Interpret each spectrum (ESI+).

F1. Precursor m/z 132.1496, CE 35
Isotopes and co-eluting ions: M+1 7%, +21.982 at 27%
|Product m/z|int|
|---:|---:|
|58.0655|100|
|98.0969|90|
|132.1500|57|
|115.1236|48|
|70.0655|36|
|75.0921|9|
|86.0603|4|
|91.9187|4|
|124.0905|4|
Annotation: Fragment formulas: 115.1236 C6H15N2+, 75.0921 C3H11N2+, 70.0655 C4H8N+, 58.0655 C3H8N+. The ion is C6H18N3+. Class: Organonitrogen compounds. Elutes at 0.5 min.

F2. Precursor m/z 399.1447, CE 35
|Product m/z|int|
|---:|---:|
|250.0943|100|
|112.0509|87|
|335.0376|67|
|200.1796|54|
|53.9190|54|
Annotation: Fragment formulas: 250.0943 C10H12N5O3+, 112.0509 C4H6N3O+. C15H23N6O5S, seen as [M]+; assigned to S-adenosyl-L-methionine, C[S+](CCC(N)C(=O)O)CC1OC(n2cnc3c(N)ncnc32)C(O)C1O. Class: 5'-deoxyribonucleosides. Elutes at 0.8 min.
Structure candidates for C15H23N6O5S [M]+, most likely first: S-adenosyl-L-methionine, C[S+](CCC(N)C(=O)O)CC1OC(n2cnc3c(N)ncnc32)C(O)C1O 96%; other 4%

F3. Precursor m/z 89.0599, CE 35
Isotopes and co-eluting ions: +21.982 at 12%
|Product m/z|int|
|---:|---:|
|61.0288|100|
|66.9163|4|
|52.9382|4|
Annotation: The ion is C4H9O2+. Elutes at 1.1 min.
Structure candidates for C4H8O2 [M+H]+, most likely first: Ethyl acetate, CCOC(C)=O 12%; other 88%

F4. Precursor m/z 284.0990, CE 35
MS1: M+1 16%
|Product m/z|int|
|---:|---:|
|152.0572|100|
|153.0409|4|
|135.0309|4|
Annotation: The precursor loses C5H8O4 (an anhydropentose) to 152.0572. Characteristic ions: 152.0572 protonated guanine. Putatively Guanosine (C10H13N5O5, [M+H]+): Nc1nc(=O)c2ncn(C3OC(CO)C(O)C3O)c2[nH]1. Elutes at 3.5 min.

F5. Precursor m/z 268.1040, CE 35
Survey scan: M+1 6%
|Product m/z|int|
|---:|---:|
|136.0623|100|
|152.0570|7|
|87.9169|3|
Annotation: Fragments: 152.0570 C5H6N5O+, 136.0623 C5H6N5+. Ion formula probably C10H14N5O4+. Elutes at 3.8 min.
Structure candidates for C10H13N5O4 [M+H]+, most likely first: 2-(hydroxymethyl)-5-(2-imino-1H-purin-9-yl)oxolane-3,4-diol, N=c1nc2c(c[nH]1)ncn2C1OC(CO)C(O)C1O 11%; Adenosine, Nc1ncnc2c1ncn2C1OC(CO)C(O)C1O 6%; 2-(6-aminopurin-9-yl)oxane-3,4,5-triol, Nc1ncnc2c1ncn2C1OCC(O)C(O)C1O 3%; other 80%

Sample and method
Organism or sample type: Vibrio cholerae
Instrument: Thermo Fusion Orbitrap
Material: bacterial cells
Strain: N16961 background
Method: rp pos
Sample: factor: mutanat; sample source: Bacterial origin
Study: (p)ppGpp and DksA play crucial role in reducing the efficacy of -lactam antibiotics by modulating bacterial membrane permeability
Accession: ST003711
